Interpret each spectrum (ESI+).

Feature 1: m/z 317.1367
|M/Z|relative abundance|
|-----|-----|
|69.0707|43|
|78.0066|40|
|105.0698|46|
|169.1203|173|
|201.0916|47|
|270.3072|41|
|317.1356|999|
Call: No confident match or formula. It comes off at 16.6 min.

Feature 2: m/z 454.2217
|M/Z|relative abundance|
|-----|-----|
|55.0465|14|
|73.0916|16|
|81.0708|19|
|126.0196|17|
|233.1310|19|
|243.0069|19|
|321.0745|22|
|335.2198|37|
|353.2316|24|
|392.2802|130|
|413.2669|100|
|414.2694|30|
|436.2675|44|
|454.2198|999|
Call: Unknown. It comes off at 16.6 min.

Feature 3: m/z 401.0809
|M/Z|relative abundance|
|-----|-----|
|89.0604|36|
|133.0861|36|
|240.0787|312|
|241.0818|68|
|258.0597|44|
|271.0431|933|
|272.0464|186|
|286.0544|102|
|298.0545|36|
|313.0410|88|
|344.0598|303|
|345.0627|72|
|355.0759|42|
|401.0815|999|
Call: Unassigned. It comes off at 16.6 min.

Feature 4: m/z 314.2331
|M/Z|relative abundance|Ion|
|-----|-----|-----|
|60.0453|345|C2H6NO+|
|67.0552|58|C5H7+|
|69.0707|98|C5H9+|
|81.0706|63|C6H9+|
|83.0862|48|C6H11+|
|88.0401|178|C3H6NO2+|
|93.0706|53|C7H9+|
|95.0863|91|C7H11+|
|106.0505|999|C3H8NO3+|
|109.1018|65|C8H13+|
|121.1015|40||
|135.1175|46|C10H15+|
|177.0550|62||
|314.2340|202|C17H32NO4+ (precursor)|
Call: The ion is C17H32NO4+. It comes off at 16.6 min.

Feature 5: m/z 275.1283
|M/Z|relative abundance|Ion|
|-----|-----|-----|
|81.0706|55||
|91.0550|197|C7H7+|
|93.0706|79|C7H9+|
|105.0706|90||
|119.0498|92|C8H7O+|
|119.0862|84||
|123.0811|51|C8H11O+|
|133.1018|84||
|137.0602|999|C8H9O2+|
|138.0636|153||
|147.1173|50||
|151.0759|962|C9H11O2+|
|152.0793|121||
|275.1299|387|C16H19O4+ (precursor)|
Call: Level 3: C16H18O4 | [M+H]+ | COc1cc(O)cc(CCc2ccc(O)c(OC)c2)c1 or isomer. It comes off at 16.7 min.

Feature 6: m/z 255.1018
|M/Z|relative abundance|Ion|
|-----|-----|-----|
|67.0552|68|C5H7+|
|69.0706|45|C5H9+|
|81.0705|61|C6H9+|
|93.0706|57|C7H9+|
|95.0863|76||
|109.1018|46||
|135.1170|51||
|179.0859|202|C14H11+|
|182.0734|58|C13H10O+•|
|197.0967|337|C14H13O+|
|198.0998|60||
|207.0805|205||
|237.1860|58||
|255.1022|999|C16H15O3+ (precursor)|
Call: The ion is C16H15O3+. It comes off at 16.7 min.

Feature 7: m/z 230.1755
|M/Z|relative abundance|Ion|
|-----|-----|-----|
|69.0341|46||
|71.0498|49|C4H7O+|
|86.0609|90||
|95.0862|94|C7H11+|
|98.0608|103||
|112.1129|74|C7H14N+|
|128.0711|40|C6H10NO2+|
|130.1232|999|C7H16NO+|
|131.1269|94||
|156.1022|63|C8H14NO2+|
|174.1127|41|C8H16NO3+|
|194.0819|60||
|212.0924|47||
|213.0670|122||
Call: C12H23NO3, [M+H]+: Icaridin or an isomer (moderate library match). CCC(C)OC(=O)N1CCCCC1CCO. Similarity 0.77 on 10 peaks. It comes off at 16.7 min.

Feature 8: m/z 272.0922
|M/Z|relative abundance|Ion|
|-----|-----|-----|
|105.0706|37|C8H9+|
|119.0862|75|C9H11+|
|131.0861|43|C10H11+|
|136.0762|55|C8H10NO+|
|137.0602|217|C8H9O2+|
|148.0761|57|C9H10NO+|
|166.0869|99||
|183.0683|56|C12H9NO+•|
|211.0630|337|C13H9NO2+•|
|212.0666|57||
|228.0661|197|C13H10NO3+|
|229.0707|54||
|239.0585|44|C14H9NO3+•|
|272.0922|999|C15H14NO4+ (precursor)|
Call: Ion C15H14NO4+, likely [M+H]+ of C15H13NO4; structure open. It comes off at 16.7 min.

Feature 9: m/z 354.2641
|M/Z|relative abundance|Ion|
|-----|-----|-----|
|59.0502|216|C3H7O+|
|81.0705|222|C6H9+|
|87.0449|97|C4H7O2+|
|95.0866|176|C7H11+|
|103.0761|999|C5H11O2+|
|106.0504|127|C3H8NO3+|
|107.0495|283|C7H7O+|
|109.1017|129|C8H13+|
|121.1019|92|C9H13+|
|135.1168|96|C10H15+|
|273.1835|105||
|291.1959|111||
|336.2552|308|C20H34NO3+|
|354.2654|785|C20H36NO4+ (precursor)|
Call: Ion C20H36NO4+, likely [M+H]+ of C20H35NO4; structure open. It comes off at 16.7 min.

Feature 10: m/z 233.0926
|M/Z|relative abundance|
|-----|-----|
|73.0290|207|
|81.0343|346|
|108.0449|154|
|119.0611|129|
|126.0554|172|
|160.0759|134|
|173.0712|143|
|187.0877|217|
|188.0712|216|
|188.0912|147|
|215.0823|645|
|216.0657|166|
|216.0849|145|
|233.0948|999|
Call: No confident match or formula. It comes off at 16.7 min.

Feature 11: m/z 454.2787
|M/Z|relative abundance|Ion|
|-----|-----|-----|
|142.0481|23|C4H9NNaO3+|
|335.2198|106||
|336.2232|23||
|353.2307|117|C18H34NaO5+|
|354.2332|24||
|374.2682|17|C21H37NNaO3+|
|392.2787|263|C21H39NNaO4+|
|393.2823|64||
|410.2532|28|C20H37NNaO6+|
|413.2677|20||
|414.2713|10||
|436.2697|95|C22H39NNaO6+|
|437.2716|34||
|454.2788|999|C22H41NNaO7+ (precursor)|
Call: Ion C22H41NNaO7+, likely [M+Na]+ of C22H41NO7; structure open. It comes off at 16.8 min.

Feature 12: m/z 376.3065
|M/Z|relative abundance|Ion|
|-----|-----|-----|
|67.0550|137|C5H7+|
|95.0862|344|C7H11+|
|109.1016|403|C8H13+|
|121.1016|167|C9H13+|
|135.1174|123|C10H15+|
|203.1289|499|C10H19O4+|
|204.1312|122||
|221.1899|158||
|277.2167|541||
|295.2282|965|C18H31O3+|
|296.2298|333||
|313.2383|999|C18H33O4+|
|314.2404|341||
|376.3058|593|C20H42NO5+ (precursor)|
Call: Ion C20H42NO5+, likely [M+NH4]+ of C20H38O5; structure open. It comes off at 16.8 min.
Chance of each structure for C20H38O5 [M+NH4]+: 10-(10-hydroxydecoxy)-10-oxodecanoic acid, O=C(O)CCCCCCCCC(=O)OCCCCCCCCCCO 0.31 | 14-(6-hydroxyhexoxy)-14-oxotetradecanoic acid, O=C(O)CCCCCCCCCCCCC(=O)OCCCCCCO 0.03 | not listed 0.66

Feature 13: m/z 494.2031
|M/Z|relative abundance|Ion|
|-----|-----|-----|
|85.0292|105|C4H5O2+|
|97.0291|38||
|105.0705|782|C8H9+|
|106.0740|61||
|127.0396|82|C6H7O3+|
|137.0603|67|C8H9O2+|
|145.0499|47|C6H9O4+|
|151.0758|293|C9H11O2+|
|229.1230|999|C15H17O2+|
|230.1264|172||
|253.1230|134|C17H17O2+|
|271.1335|98|C17H19O3+|
|295.1337|83|C19H19O3+|
|337.1439|49||
Call: Ion C24H32NO10+, likely [M+NH4]+ of C24H28O10; structure open. It comes off at 16.8 min.

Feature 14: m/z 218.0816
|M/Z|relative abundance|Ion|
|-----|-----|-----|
|81.0704|86|C6H9+|
|95.0500|125|C6H7O+|
|119.0860|90|C9H11+|
|144.0448|203|C9H6NO+|
|145.1014|79||
|172.0397|89|C10H6NO2+|
|172.0755|84||
|176.0710|98|C10H10NO2+|
|190.0504|999|C10H8NO3+|
|191.0541|158||
|200.0712|83|C12H10NO2+|
|200.1287|188||
|203.1439|177||
|218.0816|575|C12H12NO3+ (precursor)|
Call: The ion is C12H12NO3+. It comes off at 16.8 min.

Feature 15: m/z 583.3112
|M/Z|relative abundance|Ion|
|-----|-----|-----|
|112.0376|39|C3H7NNaO2+|
|217.0170|32||
|253.1158|70|C7H17N4O6+|
|352.1847|118|C26H24O+•|
|367.1639|130||
|385.1744|269||
|386.1763|41||
|466.2315|114||
|484.2457|219||
|485.2428|55||
|583.3146|999|C29H44N4NaO7+ (precursor)|
Call: Ion C29H44N4NaO7+, likely [M+Na]+ of C29H44N4O7; structure open. It comes off at 16.8 min.

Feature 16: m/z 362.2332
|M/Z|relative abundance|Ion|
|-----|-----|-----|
|60.0453|368|C2H6NO+|
|67.0550|151|C5H7+|
|81.0704|123|C6H9+|
|88.0399|161|C3H6NO2+|
|93.0706|120|C7H9+|
|95.0861|154|C7H11+|
|105.0703|160|C8H9+|
|106.0506|851|C3H8NO3+|
|119.0857|160|C9H11+|
|131.0857|177|C10H11+|
|145.1020|279|C11H13+|
|257.1905|217|C18H25O+|
|275.2010|204||
|362.2339|999|C21H32NO4+ (precursor)|
Call: The ion is C21H32NO4+. It comes off at 16.8 min.

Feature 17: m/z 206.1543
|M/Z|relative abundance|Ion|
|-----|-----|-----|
|57.0708|268|C4H9+|
|81.0343|72|C5H5O+|
|88.0223|89||
|105.0705|999|C8H9+|
|106.0738|113||
|116.0534|190||
|119.0498|57|C8H7O+|
|122.0970|484|C8H12N+|
|123.1005|66||
|164.0474|75||
|179.0705|76||
|188.0703|49||
|189.1030|69||
|206.1544|266|C13H20NO+ (precursor)|
Call: Ion C13H20NO+, likely [M+H]+ of C13H19NO; structure open. It comes off at 16.9 min.

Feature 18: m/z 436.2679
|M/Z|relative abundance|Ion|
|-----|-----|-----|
|57.0709|12|C4H9+|
|97.1014|11|C7H13+|
|99.0446|13|C5H7O2+|
|137.0602|16|C8H9O2+|
|149.0239|120|C8H5O3+|
|163.0761|14|C10H11O2+|
|167.0344|12|C8H7O4+|
|317.2112|22|C18H30NaO3+|
|335.2210|37|C18H32NaO4+|
|351.2153|61|C18H32NaO5+|
|374.2676|57|C21H37NNaO3+|
|375.2736|21||
|418.2591|87|C22H37NNaO5+|
|436.2685|999|C22H39NNaO6+ (precursor)|
Call: Ion C22H39NNaO6+, likely [M+Na]+ of C22H39NO6; structure open. It comes off at 16.9 min.

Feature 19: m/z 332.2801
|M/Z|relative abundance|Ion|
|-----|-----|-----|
|67.0550|293|C5H7+|
|88.0763|529|C4H10NO+|
|93.0706|210|C7H9+|
|95.0862|213|C7H11+|
|98.9849|458||
|106.0504|131|C3H8NO3+|
|106.0869|999|C4H12NO2+|
|109.1016|206|C8H13+|
|135.0032|576||
|224.0829|132||
|279.2325|182|C18H31O2+|
|305.1186|165||
|314.2690|358||
|332.2809|152|C18H38NO4+ (precursor)|
Call: The ion is C18H38NO4+. It comes off at 16.9 min.

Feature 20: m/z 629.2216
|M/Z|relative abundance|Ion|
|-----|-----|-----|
|137.0601|999|C8H9O2+|
|138.0639|64||
|159.0421|112|C8H8NaO2+|
|247.0583|450|C11H12NaO5+|
|248.0620|57||
|493.1695|52|C22H30NaO11+|
|629.2227|732|C30H38NaO13+ (precursor)|
Call: Ion C30H38NaO13+, likely [M+Na]+ of C30H38O13; structure open. It comes off at 16.9 min.

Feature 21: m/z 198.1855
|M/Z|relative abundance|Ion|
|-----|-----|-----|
|55.0552|26||
|69.0707|31|C5H9+|
|72.0453|55|C3H6NO+|
|74.0973|738|C4H12N+|
|83.0863|82|C6H11+|
|97.1020|22||
|100.0764|248|C5H10NO+|
|109.0766|42||
|121.0766|53||
|135.0922|42||
|163.0870|75||
|170.0839|21||
|181.0981|65||
|198.1858|999|C12H24NO+ (precursor)|
Call: The ion is C12H24NO+. It comes off at 16.9 min.

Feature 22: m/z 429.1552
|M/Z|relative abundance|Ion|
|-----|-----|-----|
|95.0861|213|C7H11+|
|255.1021|307|C16H15O3+|
|263.1070|304||
|267.1021|999|C17H15O3+|
|268.1046|219||
|291.1018|224||
|305.1180|229|C20H17O3+|
|309.1134|594|C19H17O4+|
|310.1161|109||
|333.1132|691|C21H17O4+|
|334.1140|111||
|351.1239|651|C21H19O5+|
|352.1288|125||
|384.1237|498||
Call: The ion is C23H25O8+. It comes off at 16.9 min.

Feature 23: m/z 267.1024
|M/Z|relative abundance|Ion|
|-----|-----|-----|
|67.0551|266|C5H7+|
|73.0293|154|C3H5O2+|
|81.0706|156|C6H9+|
|93.0706|174|C7H9+|
|98.9849|180||
|109.1018|156||
|121.0653|183|C8H9O+|
|131.0498|314|C9H7O+|
|207.0806|157|C15H11O+|
|209.0980|160|C15H13O+|
|235.0754|233||
|236.0818|128||
|239.1072|299|C16H15O2+|
|267.1021|999|C17H15O3+ (precursor)|
Call: The ion is C17H15O3+. May be an in-source fragment of scan 22. It comes off at 17.0 min.

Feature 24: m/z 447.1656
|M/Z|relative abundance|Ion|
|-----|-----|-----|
|69.0343|124|C4H5O+|
|81.0343|224|C5H5O+|
|85.0292|135|C4H5O2+|
|97.0290|117|C5H5O2+|
|109.0290|167|C6H5O2+|
|127.0394|119|C6H7O3+|
|187.0609|169|C8H11O5+|
|225.0922|111|C15H13O2+|
|243.1021|999|C15H15O3+|
|244.1057|212||
|267.1021|268|C17H15O3+|
|333.1131|111|C21H17O4+|
|366.2634|105||
|384.2745|138||
Call: Ion C23H27O9+, likely [M+H]+ of C23H26O9; structure open. It comes off at 17.0 min.

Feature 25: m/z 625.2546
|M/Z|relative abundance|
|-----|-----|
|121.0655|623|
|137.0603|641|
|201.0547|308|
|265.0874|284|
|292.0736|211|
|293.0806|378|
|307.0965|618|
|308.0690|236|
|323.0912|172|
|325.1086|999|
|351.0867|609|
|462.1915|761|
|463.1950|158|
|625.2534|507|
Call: No confident match or formula. It comes off at 17.0 min.

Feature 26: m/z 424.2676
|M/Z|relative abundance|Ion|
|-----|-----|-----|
|81.0706|15|C6H9+|
|84.0453|14|C4H6NO+|
|93.0706|42|C7H9+|
|95.0862|19|C7H11+|
|107.0859|14|C8H11+|
|109.1013|17|C8H13+|
|121.1017|14|C9H13+|
|135.1172|15|C10H15+|
|147.1176|16|C11H15+|
|335.2206|23|C18H32NaO4+|
|353.2327|67|C18H34NaO5+|
|386.6615|14||
|406.2580|108|C21H37NNaO5+|
|424.2688|999|C21H39NNaO6+ (precursor)|
Call: Ion C21H39NNaO6+, likely [M+Na]+ of C21H39NO6; structure open. It comes off at 17.0 min.

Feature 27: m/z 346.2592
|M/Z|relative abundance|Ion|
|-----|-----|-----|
|67.0550|225|C5H7+|
|69.0706|209|C5H9+|
|74.0608|154|C3H8NO+|
|79.0548|86|C6H7+|
|81.0707|284|C6H9+|
|90.0557|338|C3H8NO2+|
|93.0705|193|C7H9+|
|95.0862|247|C7H11+|
|105.0705|80|C8H9+|
|107.0498|999|C7H7O+|
|109.1018|75|C8H13+|
|145.1008|79||
|275.2007|218||
|293.2117|243|C18H29O3+|
Call: The ion is C18H36NO5+. It comes off at 17.0 min.

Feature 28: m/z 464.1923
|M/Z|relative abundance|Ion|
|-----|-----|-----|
|69.0343|108|C4H5O+|
|81.0342|139|C5H5O+|
|85.0292|97|C4H5O2+|
|109.0290|145|C6H5O2+|
|127.0395|120|C6H7O3+|
|187.0606|133|C8H11O5+|
|243.0494|92||
|243.1022|999|C15H15O3+|
|244.1058|167||
|245.0638|165||
|267.1020|199|C17H15O3+|
|309.1123|112||
|333.1130|102|C21H17O4+|
|351.1238|135|C21H19O5+|
Call: Ion C23H30NO9+, likely [M+NH4]+ of C23H26O9; structure open. It comes off at 17.0 min.

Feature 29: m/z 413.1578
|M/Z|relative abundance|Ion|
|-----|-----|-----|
|74.0607|12||
|102.0557|11||
|120.0660|19||
|201.0526|55|C10H10NaO3+|
|216.0762|461|C11H13NaO3+•|
|217.0799|67||
|413.1581|999|C21H26NaO7+ (precursor)|
Call: Ion C21H26NaO7+, likely [M+Na]+ of C21H26O7; structure open. It comes off at 17.1 min.
Chance of each structure for C21H26O7 [M+Na]+: C=CCc1cc(OC)c(OC(CO)C(O)c2ccc(O)c(OC)c2)c(OC)c1 (in silico) 0.07 | C=CCc1cc(OC)c(OC(C)C(O)c2cc(O)c(O)c(OC)c2)c(OC)c1 (in silico) 0.06 | not listed 0.87

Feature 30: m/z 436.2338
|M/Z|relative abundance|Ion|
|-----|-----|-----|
|71.0863|21||
|105.0704|61|C8H9+|
|118.0416|59||
|133.0654|120|C9H9O+|
|147.0444|34||
|149.0236|122|C8H5O3+|
|150.0672|23||
|165.0915|89|C10H13O2+|
|193.0865|999|C11H13O3+|
|194.0898|142||
|418.2602|33||
Call: Ion C23H34NO7+, likely [M+NH4]+ of C23H30O7; structure open. It comes off at 17.1 min.
Chance of each structure for C23H30O7 [M+NH4]+: C=CCc1cc(OC)c(OC(C)C(O)c2cc(OC)c(OC)c(OC)c2)c(OC)c1 0.25 | C=CCc1cc(OC)c(OC(C)C(OC)c2cc(OC)c(O)c(OC)c2)c(OC)c1 (in silico) 0.09 | not listed 0.66

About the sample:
Organism: Cyrtopodium glutiniferum
MS platform: Q Exactive Plus
Preparation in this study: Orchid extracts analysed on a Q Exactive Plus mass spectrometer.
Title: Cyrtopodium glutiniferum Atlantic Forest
